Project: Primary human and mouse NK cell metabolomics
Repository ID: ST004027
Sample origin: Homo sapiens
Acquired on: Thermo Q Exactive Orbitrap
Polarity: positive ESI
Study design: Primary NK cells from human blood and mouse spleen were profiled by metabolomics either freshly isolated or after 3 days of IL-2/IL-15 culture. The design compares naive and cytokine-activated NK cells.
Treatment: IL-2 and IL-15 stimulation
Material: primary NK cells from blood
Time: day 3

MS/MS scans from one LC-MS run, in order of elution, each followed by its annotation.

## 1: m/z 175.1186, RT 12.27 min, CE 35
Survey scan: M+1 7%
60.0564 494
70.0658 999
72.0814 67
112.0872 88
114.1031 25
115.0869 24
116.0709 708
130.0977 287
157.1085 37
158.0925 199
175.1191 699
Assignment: Putatively Arginine (C6H14N4O2, [M+H]+): N=C(N)NCCCC(N)C(=O)O. (Organic acids and derivatives > Carboxylic acids and derivatives).
Assigned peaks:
70.0658: C4H8N+
72.0814: C4H10N+
112.0872: C5H10N3+ loss of CH5NO2
114.1031: C5H12N3+ loss of CH3NO2
115.0869: C5H11N2O+ loss of CH4N2O
116.0709: C5H10NO2+ from *CCCC(N)C(=O)O
130.0977: C5H12N3O+ loss of CH3NO
157.1085: C6H13N4O+ loss of H2O
158.0925: C6H12N3O2+ loss of NH3
175.1191: precursor

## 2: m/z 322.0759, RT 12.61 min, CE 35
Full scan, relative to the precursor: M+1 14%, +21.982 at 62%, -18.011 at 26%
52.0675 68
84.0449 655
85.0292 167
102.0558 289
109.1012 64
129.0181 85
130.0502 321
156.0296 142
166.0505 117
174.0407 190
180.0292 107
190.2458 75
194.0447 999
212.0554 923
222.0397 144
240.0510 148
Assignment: C11H16NO10+; most likely C11H15NO10 as [M+H]+. No structure assigned. Class: Carboxylic acids and derivatives.
Structure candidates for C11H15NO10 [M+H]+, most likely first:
O=C(O)CCC(NC(=O)CC(O)(CC(=O)O)C(=O)O)C(=O)O (30%)
O=C(O)CCC(NC(=O)C(O)(CC(=O)O)CC(=O)O)C(=O)O (23%)
NC(CCC(=O)O)C(=O)OC(CC(=O)O)(CC(=O)O)C(=O)O (5%)
something else (42%)
Assigned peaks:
84.0449: C4H6NO+
85.0292: C4H5O2+
102.0558: C4H8NO2+
109.1012: C8H13+
129.0181: C5H5O4+
130.0502: C5H8NO3+
156.0296: C6H6NO4+
166.0505: C8H8NO3+
174.0407: C6H8NO5+
180.0292: C8H6NO4+
194.0447: C9H8NO4+
212.0554: C9H10NO5+
222.0397: C10H8NO5+
240.0510: C10H10NO6+ loss of CH6O4

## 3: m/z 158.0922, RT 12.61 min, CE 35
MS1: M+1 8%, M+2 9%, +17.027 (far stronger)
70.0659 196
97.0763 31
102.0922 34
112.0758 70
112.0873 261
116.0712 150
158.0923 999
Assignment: Composition C6H12N3O2+; not identified further. Class: Carboxylic acids and derivatives.
Assigned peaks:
70.0659: C4H8N+ loss of C2H4N2O2
97.0763: C5H9N2+ loss of CH3NO2
102.0922: C5H12NO+ loss of CN2O
112.0873: C5H10N3+ loss of CH2O2
116.0712: C5H10NO2+ loss of CH2N2
158.0923: precursor

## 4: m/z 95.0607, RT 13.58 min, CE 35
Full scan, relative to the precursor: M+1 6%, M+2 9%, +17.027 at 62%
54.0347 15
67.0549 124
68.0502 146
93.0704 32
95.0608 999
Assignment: C5H7N2+; most likely C5H6N2 as [M+H]+. No structure assigned.
Structure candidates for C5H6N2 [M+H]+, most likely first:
2-methylpyrazine, Cc1cnccn1 (21%)
something else (79%)
Assigned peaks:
54.0347: C3H4N+ loss of C2H3N
68.0502: C4H6N+ loss of HCN
95.0608: precursor

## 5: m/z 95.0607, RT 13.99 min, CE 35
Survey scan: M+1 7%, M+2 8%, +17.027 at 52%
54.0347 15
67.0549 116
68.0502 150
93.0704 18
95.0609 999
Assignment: C5H7N2+; most likely C5H6N2 as [M+H]+. No structure assigned.
Structure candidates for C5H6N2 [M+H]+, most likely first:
2-methylpyrazine, Cc1cnccn1 (21%)
something else (79%)
Assigned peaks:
54.0347: C3H4N+ loss of C2H3N
68.0502: C4H6N+ loss of HCN
95.0609: precursor

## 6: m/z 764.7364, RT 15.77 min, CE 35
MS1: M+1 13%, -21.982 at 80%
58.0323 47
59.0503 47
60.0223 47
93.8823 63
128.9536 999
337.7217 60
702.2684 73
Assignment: Not annotated.

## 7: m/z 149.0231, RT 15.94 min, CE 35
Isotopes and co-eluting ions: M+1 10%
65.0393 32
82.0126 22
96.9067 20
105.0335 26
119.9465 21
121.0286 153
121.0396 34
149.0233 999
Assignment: Composition C8H5O3+; not identified further.
Assigned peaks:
65.0393: C5H5+ loss of C3O3
105.0335: C7H5O+ loss of CO2
121.0286: C7H5O2+ loss of CO
149.0233: precursor

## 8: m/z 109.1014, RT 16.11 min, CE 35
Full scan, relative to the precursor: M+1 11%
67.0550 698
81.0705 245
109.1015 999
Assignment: Composition C8H13+; not identified further.
Assigned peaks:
67.0550: C5H7+ loss of C3H6
81.0705: C6H9+ loss of C2H4
109.1015: precursor
